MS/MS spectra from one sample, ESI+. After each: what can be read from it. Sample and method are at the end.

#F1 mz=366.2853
	(81.0701) 19 C6H9+
	(87.0443) 5 C4H7O2+
	(91.0543) 5 C7H7+
	(95.0857) 7 C7H11+
	(97.0649) 9 C6H9O+
	(99.0805) 40 C6H11O+
	(101.0963) 13 C6H13O+
	(103.0389) 7 C4H7O3+
	(107.0857) 5 C8H11+
	(109.1011) 5 C8H13+
	(115.0755) 36 C6H11O2+
	(117.0548) 24 C5H9O3+
	(117.0911) 17 C6H13O2+
	(145.1013) 5 C11H13+
	(157.1225) 100 C9H17O2+
	(171.0110) 8
	(175.1331) 6 C9H19O3+
	(185.0267) 13
	(197.1541) 8 C12H21O2+
	(212.1185) 7
	(215.1633) 5
	(285.1165) 8
	(285.1855) 7
	(331.1543) 5
	(331.1912) 9
	(335.1523) 6
	(349.2058) 5
	(349.2592) 18 C18H37O6+ (loss of NH3)
What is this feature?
Ion C18H40NO6+, likely [M+NH4]+ of C18H36O6; structure open. Confidence 0.95. Retention time: 8.4 min.

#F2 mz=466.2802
	(89.0597) 7
	(107.0491) 5 C7H7O+
	(133.0860) 7
	(135.0804) 75 C9H11O+
	(161.0961) 5 C11H13O+
	(179.1066) 30 C11H15O2+
	(223.1329) 100 C13H19O3+
	(267.1591) 18 C15H23O4+
What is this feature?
The ion is C25H40NO7+. Class: Benzene and substituted derivatives. Confidence 1.00. Retention time: 8.4 min.

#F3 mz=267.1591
	(81.0701) 46 C6H9+
	(89.0598) 78
	(93.0700) 35 C7H9+
	(95.0856) 51 C7H11+
	(105.0700) 40 C8H9+
	(107.0856) 43 C8H11+
	(109.1013) 41 C8H13+
	(119.0857) 46 C9H11+
	(121.1013) 35 C9H13+
	(133.0860) 49
	(133.1013) 44
	(135.0805) 100 C9H11O+
	(147.1170) 52 C11H15+
	(161.0963) 39 C11H13O+
	(161.1327) 42 C12H17+
	(171.1169) 27 C13H15+ (loss of C2H8O4)
	(175.1119) 32 C12H15O+ (loss of C3H8O3)
	(175.1482) 32 C13H19+ (loss of C2H4O4)
	(189.1275) 41 C13H17O+ (loss of C2H6O3)
	(189.1638) 28 C14H21+ (loss of CH2O4)
	(203.1433) 29 C14H19O+ (loss of CH2O2 + H2O)
	(207.1379) 39 C13H19O2+ (loss of C2H4O2)
	(217.1227) 29 C14H17O2+ (loss of CH6O2)
	(221.1536) 43 C14H21O2+ (loss of CH2O2)
	(235.1332) 28 C14H19O3+ (loss of CH4O)
	(249.1489) 48 C15H21O3+ (loss of H2O)
	(249.1852) 47
	(267.1599) 56 C15H23O4+ precursor
What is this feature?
The ion is C15H23O4+. Confidence 1.00. Retention time: 8.4 min.

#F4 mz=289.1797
	(81.0702) 9 C6H9+
	(93.0700) 5 C7H9+
	(95.0856) 10 C7H11+
	(105.0701) 5 C8H9+
	(107.0856) 7 C8H11+
	(109.1013) 7 C8H13+
	(119.0857) 6 C9H11+
	(121.1013) 5 C9H13+
	(131.0854) 4 C10H11+
	(133.1013) 7
	(137.0598) 14 C8H9O2+
	(138.0632) 10
	(145.1012) 5 C11H13+
	(157.1013) 5 C12H13+
	(161.1326) 4 C12H17+
	(183.1170) 5 C14H15+
	(203.0704) 31 C12H11O3+ (loss of C6H14)
	(204.0739) 73
	(211.1122) 5 C15H15O+ (loss of C3H10O2)
	(225.1278) 14 C16H17O+ (loss of C2H8O2)
	(229.1227) 8 C15H17O2+ (loss of C3H8O)
	(243.1387) 7 C16H19O2+ (loss of C2H6O)
	(243.1753) 11 C17H23O+ (loss of CH2O2)
	(257.1570) 12
	(271.1337) 16
	(271.1697) 100 C18H23O2+ (loss of H2O)
	(271.2041) 4
	(289.1795) 97 C18H25O3+ precursor
Annotation?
The ion is C18H25O3+. Confidence 0.98. Retention time: 8.4 min.

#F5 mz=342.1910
	(115.0755) 3
	(117.0547) 57 C5H9O3+
	(121.0649) 4
	(121.1011) 4
	(149.0963) 5 C10H13O+
	(151.0755) 5 C9H11O2+
	(167.1068) 9 C10H15O2+
	(175.1119) 6 C12H15O+
	(177.0547) 28 C10H9O3+
	(205.1225) 41 C13H17O2+
	(211.0965) 4 C11H15O4+
	(265.1437) 23 C15H21O4+ (loss of C2H7NO2)
	(307.1544) 100 C17H23O5+ (loss of H2O + NH3)
	(324.0948) 3
What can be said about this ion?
Ion C17H28NO6+, likely [M+NH4]+ of C17H24O6; structure open. Confidence 0.99. Retention time: 8.4 min.

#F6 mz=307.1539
	(81.0701) 14 C6H9+
	(83.0857) 12 C6H11+
	(89.0599) 9
	(93.0700) 11 C7H9+
	(95.0856) 15 C7H11+
	(105.0699) 10 C8H9+
	(107.0857) 13 C8H11+
	(109.1013) 12 C8H13+
	(117.0547) 41 C5H9O3+
	(119.0856) 12 C9H11+
	(121.1013) 11 C9H13+
	(133.0649) 10 C9H9O+
	(133.1012) 11
	(145.1013) 11 C11H13+
	(147.0441) 10 C9H7O2+
	(147.1170) 10 C11H15+
	(159.1171) 9 C12H15+
	(161.0962) 10 C11H13O+
	(175.1119) 24 C12H15O+
	(177.0548) 65 C10H9O3+
	(205.1225) 100 C13H17O2+
	(211.0961) 16 C11H15O4+ (loss of C6H8O)
	(243.1749) 11
	(261.1850) 15
	(271.1692) 13
	(289.1800) 20
	(289.2162) 10
	(307.1540) 66 C17H23O5+ precursor
Identity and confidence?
The ion is C17H23O5+. Confidence 1.00. Retention time: 8.5 min.

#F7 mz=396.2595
	(87.0806) 6 C5H11O+
	(91.0391) 34 C3H7O3+
	(101.0598) 7 C5H9O2+
	(103.0391) 7 C4H7O3+
	(115.0755) 6 C6H11O2+
	(145.0861) 100 C7H13O3+
What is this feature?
Ion C18H38NO8+, likely [M+NH4]+ of C18H34O8; structure open. Class: Carboxylic acids and derivatives. Confidence 0.99. Retention time: 8.5 min.

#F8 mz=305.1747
	(81.0702) 14 C6H9+
	(83.0493) 10 C5H7O+
	(85.0649) 13 C5H9O+
	(93.0699) 10 C7H9+
	(95.0855) 15 C7H11+
	(107.0856) 19 C8H11+
	(109.1013) 10 C8H13+
	(129.0183) 42 C5H5O4+
	(133.1013) 10
	(145.1011) 10 C11H13+
	(157.1012) 11 C12H13+
	(159.1170) 10 C12H15+
	(171.0806) 20 C12H11O+
	(185.0805) 13 C9H13O4+
	(185.0961) 10 C13H13O+
	(185.1326) 11 C14H17+
	(199.1483) 24 C15H19+
	(203.1067) 10 C13H15O2+
	(203.1276) 32 C10H19O4+
	(209.1328) 13 C16H17+ (loss of C2H8O4)
	(227.1433) 69 C16H19O+ (loss of C2H6O3)
	(241.1588) 22 C17H21O+ (loss of CH2O2 + H2O)
	(245.1538) 14 C16H21O2+ (loss of C2H4O2)
	(259.1698) 27 C17H23O2+ (loss of CH2O2)
	(273.1488) 33 C17H21O3+ (loss of CH4O)
	(287.1640) 33 C18H23O3+ (loss of H2O)
	(287.1989) 12
	(305.1756) 100 C18H25O4+ precursor
What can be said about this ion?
The ion is C18H25O4+. Confidence 1.00. Retention time: 8.5 min.

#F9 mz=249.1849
	(83.0493) 5 C5H7O+
	(85.0649) 25 C5H9O+
	(95.0855) 5 C7H11+
	(99.0804) 24 C6H11O+
	(107.0855) 12 C8H11+
	(109.1012) 6 C8H13+
	(119.0855) 6 C9H11+
	(121.1012) 21 C9H13+
	(123.0804) 7 C8H11O+
	(123.1168) 5 C9H15+
	(133.1011) 10
	(135.0804) 4 C9H11O+
	(137.0961) 5 C9H13O+
	(147.1168) 10 C11H15+
	(151.1117) 21 C10H15O+ (loss of C6H10O)
	(161.0962) 4 C11H13O+ (loss of C5H12O)
	(165.1274) 48 C11H17O+ (loss of C5H8O)
	(173.1324) 4 C13H17+ (loss of C3H8O2)
	(175.1117) 6 C12H15O+ (loss of C4H10O)
	(189.1274) 7 C13H17O+ (loss of C3H8O)
	(189.1637) 9 C14H21+ (loss of C2H4O2)
	(191.1430) 9 C13H19O+ (loss of C3H6O)
	(203.1794) 5 C15H23+ (loss of CH2O2)
	(205.1586) 10 C14H21O+ (loss of C2H4O)
	(207.1744) 5 C14H23O+ (loss of C2H2O)
	(231.1395) 4
	(231.1744) 19 C16H23O+ (loss of H2O)
	(249.1850) 100 C16H25O2+ precursor
What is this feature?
The ion is C16H25O2+. Confidence 1.00. Retention time: 8.5 min.

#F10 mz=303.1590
	(157.1013) 6 C12H13+
	(211.1483) 3
	(225.1275) 8 C16H17O+ (loss of C2H6O3)
	(257.1538) 8 C17H21O2+ (loss of CH2O2)
	(270.1251) 7
	(285.1488) 100 C18H21O3+ (loss of H2O)
	(285.1844) 5
	(303.1599) 90 C18H23O4+ precursor
What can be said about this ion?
The ion is C18H23O4+. Confidence 1.00. Retention time: 8.5 min.

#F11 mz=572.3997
	(103.0754) 16 C5H11O2+
	(115.0755) 4
	(117.0548) 5 C5H9O3+
	(117.0911) 12 C6H13O2+
	(131.0704) 100 C6H11O3+
	(175.1331) 5 C9H19O3+
	(189.1123) 6 C9H17O4+
Identity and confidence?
Ion C27H58NO11+, likely [M+NH4]+ of C27H54O11; structure open. Class: Organooxygen compounds. Confidence 0.99. Retention time: 8.5 min.
Possible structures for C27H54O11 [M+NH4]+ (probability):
  CC(O)COC(C)COC(C)COC(C)COC(C)COC(C)COC(C)COC(C)COC(C)C(=O)O (in silico): 0.21
  CC(O)COC(C)COC(C)COC(C)C(=O)OC(C)COC(C)COC(C)COC(C)COC(C)CO: 0.06
  CC(O)COC(C)COC(C)COC(C)COC(C)COC(C)COC(C)COC(C)COCCC(=O)O: 0.04
  something else: 0.69

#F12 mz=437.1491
	(153.0699) 8 C12H9+
	(178.0778) 8
	(180.0808) 32 C13H10N+
	(190.0652) 32 C14H8N+
	(191.0730) 4
	(192.0681) 6
	(203.0582) 9 C8H12ClN2O2+ from *n1c(CCCC)nc(Cl)c1C(=O)O
	(206.0840) 17 C14H10N2+•
	(207.0918) 100 C14H11N2+
	(235.0980) 68 C14H11N4+ from *Cc1ccc(-c2ccccc2-c2nn[nH]n2)cc1
Annotation?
Losartan carboxylic acid, C22H21ClN6O2, [M+H]+, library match (level 2). SMILES CCCCc1nc(Cl)c(C(=O)O)n1Cc1ccc(-c2ccccc2-c2nn[nH]n2)cc1. Compound class: Benzene and substituted derivatives. Retention time: 8.7 min.

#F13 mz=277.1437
	(143.0856) 3
	(157.1013) 4 C12H13+
	(161.0598) 6 C10H9O2+
	(171.1171) 3
	(171.1380) 36
	(175.1118) 6 C12H15O+
	(193.0496) 100 C10H9O4+ (loss of C6H12)
	(199.1117) 12 C14H15O+ (loss of C2H6O3)
	(217.1225) 31 C14H17O2+ (loss of C2H4O2)
	(231.1382) 3
	(245.1173) 8 C15H17O3+ (loss of CH4O)
	(259.1330) 5 C16H19O3+ (loss of H2O)
	(277.1439) 43 C16H21O4+ precursor
Best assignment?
The ion is C16H21O4+. Confidence 0.99. Retention time: 8.7 min.

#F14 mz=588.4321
	(85.0650) 3
	(87.0442) 15 C4H7O2+
	(87.0806) 9 C5H11O+
	(89.0598) 100 C4H9O2+
	(101.0598) 9 C5H9O2+
	(101.0962) 6 C6H13O+
	(103.0755) 70 C5H11O2+
	(115.1119) 38 C7H15O+
	(117.0911) 13 C6H13O2+
	(129.0911) 6 C7H13O2+
	(131.0704) 4
	(131.1068) 19 C7H15O2+
	(133.0860) 54
	(145.1225) 6 C8H17O2+
	(147.1017) 12 C7H15O3+
	(158.1177) 5 C8H16NO2+
	(159.1382) 73 C9H19O2+
	(161.1172) 4 C8H17O3+
	(175.1331) 7 C9H19O3+
	(177.1124) 13 C8H17O4+
	(189.1486) 4
	(191.1280) 7 C9H19O4+
	(203.1645) 7 C11H23O3+
	(235.1541) 3
	(588.4352) 3 C28H62NO11+ precursor
What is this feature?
Ion C28H62NO11+, likely [M+NH4]+ of C28H58O11; structure open. Class: Organooxygen compounds. Confidence 0.96. Retention time: 8.7 min.
Possible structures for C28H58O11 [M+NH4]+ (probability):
  CCC(C)COCCOCCOCCOCCOCCOCCOCCOCCOCCOCCOC(C)C: 0.10
  CCCCOCCOCCOCCOCCOCCOCCOCCOCCOCCOCCOCCCC: 0.05
  something else: 0.85

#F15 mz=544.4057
	(85.0649) 4
	(87.0442) 12 C4H7O2+
	(87.0805) 13 C5H11O+
	(89.0598) 96 C4H9O2+
	(101.0598) 12 C5H9O2+
	(101.0962) 7 C6H13O+
	(103.0754) 96 C5H11O2+
	(115.1118) 41 C7H15O+
	(117.0910) 10 C6H13O2+
	(129.0910) 6 C7H13O2+
	(131.0704) 4
	(131.1067) 19 C7H15O2+
	(133.0860) 51
	(145.1224) 10 C8H17O2+
	(147.1016) 17 C7H15O3+
	(159.1381) 100 C9H19O2+
	(161.1175) 5 C8H17O3+
	(175.1329) 6 C9H19O3+
	(177.1123) 13 C8H17O4+
	(191.1278) 9 C9H19O4+
	(203.1643) 6 C11H23O3+
	(235.1541) 5 C11H23O5+
	(527.3776) 3
	(544.4080) 3 C26H58NO10+ precursor
Annotation?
Ion C26H58NO10+, likely [M+NH4]+ of C26H54O10; structure open. Class: Organooxygen compounds. Confidence 0.99. Retention time: 8.8 min.

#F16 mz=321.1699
	(81.0700) 4
	(83.0857) 4 C6H11+
	(93.0699) 3
	(95.0856) 4
	(107.0855) 4
	(109.1013) 3
	(111.0804) 7 C7H11O+
	(117.0546) 62 C5H9O3+
	(133.0649) 3
	(147.0441) 9 C9H7O2+
	(147.0804) 5 C10H11O+
	(159.0805) 4 C11H11O+
	(173.0963) 3
	(177.0547) 29 C10H9O3+
	(177.0903) 5 C11H13O2+
	(187.0755) 9 C12H11O2+
	(187.1116) 4
	(189.1272) 3
	(199.1118) 3
	(205.0861) 3
	(205.1223) 6 C13H17O2+
	(213.1276) 4
	(231.1381) 5 C15H19O2+ (loss of C3H6O3)
	(237.1119) 3
	(243.1385) 6 C16H19O2+ (loss of C2H6O3)
	(261.1487) 100 C16H21O3+ (loss of C2H4O2)
	(303.1958) 4
	(321.1702) 55 C18H25O5+ precursor
Best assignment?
The ion is C18H25O5+. Confidence 0.99. Retention time: 8.8 min.

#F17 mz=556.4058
	(87.0442) 4 C4H7O2+
	(97.0649) 22 C6H9O+
	(99.0805) 5 C6H11O+
	(101.0962) 4 C6H13O+
	(115.0755) 100 C6H11O2+
	(117.0547) 15 C5H9O3+
	(117.0911) 25 C6H13O2+
	(173.1175) 5 C9H17O3+
	(175.1331) 10 C9H19O3+
	(178.0863) 6 C10H12NO2+
	(233.1744) 4
What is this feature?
Ion C27H58NO10+, likely [M+NH4]+ of C27H54O10; structure open. Confidence 0.96. Retention time: 8.9 min.

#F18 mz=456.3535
	(85.0648) 3
	(87.0442) 8 C4H7O2+
	(87.0806) 12 C5H11O+
	(89.0598) 70 C4H9O2+
	(97.1013) 4 C7H13+
	(101.0598) 10 C5H9O2+
	(101.0961) 7 C6H13O+
	(103.0754) 97 C5H11O2+
	(115.1118) 59 C7H15O+
	(117.0546) 9 C5H9O3+
	(117.0911) 12 C6H13O2+
	(130.0862) 4
	(131.0704) 10 C6H11O3+
	(131.1067) 11 C7H15O2+
	(133.0860) 41
	(145.1224) 9 C8H17O2+
	(147.1017) 21 C7H15O3+
	(159.1381) 100 C9H19O2+
	(161.1174) 4
	(173.1537) 24 C10H21O2+
	(175.1333) 6 C9H19O3+
	(191.1279) 15 C9H19O4+
	(205.1434) 5 C10H21O4+
	(217.1802) 6 C12H25O3+
	(249.1703) 6 C12H25O5+
	(267.1808) 5 C12H27O6+
	(384.2083) 7
	(439.3274) 11 C22H47O8+ (loss of NH3)
What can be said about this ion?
Ion C22H50NO8+, likely [M+NH4]+ of C22H46O8; structure open. Class: Organooxygen compounds. Confidence 0.94. Retention time: 8.9 min.

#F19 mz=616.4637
	(97.0649) 4
	(99.0805) 7 C6H11O+
	(101.0962) 6 C6H13O+
	(115.0755) 24 C6H11O2+
	(117.0911) 100 C6H13O2+
	(157.1225) 4
	(175.1330) 45 C9H19O3+
	(233.1750) 16 C12H25O4+
	(291.2169) 4
What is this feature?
[M+NH4]+ of C30H62O11: PPG (10), CC(O)COC(C)COC(C)COC(C)COC(C)COC(C)COC(C)COC(C)COC(C)COC(C)CO, or an isomer much like it. Class: Organooxygen compounds. Confidence 0.95. Retention time: 8.9 min.
Possible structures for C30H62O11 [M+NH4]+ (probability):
  PPG (10), CC(O)COC(C)COC(C)COC(C)COC(C)COC(C)COC(C)COC(C)COC(C)COC(C)CO: 0.48
  CC(O)COC(C)COC(C)COC(C)COC(C)COCC(C)OCC(C)OCC(C)OCC(C)OCC(C)O: 0.10
  something else: 0.42

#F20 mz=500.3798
	(87.0442) 9 C4H7O2+
	(87.0807) 5 C5H11O+
	(89.0598) 100 C4H9O2+
	(95.0856) 5 C7H11+
	(97.1013) 6 C7H13+
	(98.9841) 6
	(101.0598) 7 C5H9O2+
	(101.0961) 7 C6H13O+
	(103.0754) 26 C5H11O2+
	(115.0754) 8 C6H11O2+
	(115.1119) 62 C7H15O+
	(117.0547) 15 C5H9O3+
	(117.0911) 38 C6H13O2+
	(131.0703) 7 C6H11O3+
	(131.1067) 13 C7H15O2+
	(133.0860) 45
	(145.1223) 5 C8H17O2+
	(147.1017) 15 C7H15O3+
	(159.1382) 17 C9H19O2+
	(161.1171) 4 C8H17O3+
	(173.1538) 42 C10H21O2+
	(175.1331) 14 C9H19O3+
	(177.1123) 28 C8H17O4+
	(191.1281) 6 C9H19O4+
	(234.1572) 5
	(235.1539) 10 C11H23O5+
	(311.2068) 7 C14H31O7+
	(483.3530) 7 C24H51O9+ (loss of NH3)
Best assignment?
Ion C24H54NO9+, likely [M+NH4]+ of C24H50O9; structure open. Class: Organooxygen compounds. Confidence 0.99. Retention time: 8.9 min.

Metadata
Source given for the study: environmental samples
Acquired on: Q Exactive
This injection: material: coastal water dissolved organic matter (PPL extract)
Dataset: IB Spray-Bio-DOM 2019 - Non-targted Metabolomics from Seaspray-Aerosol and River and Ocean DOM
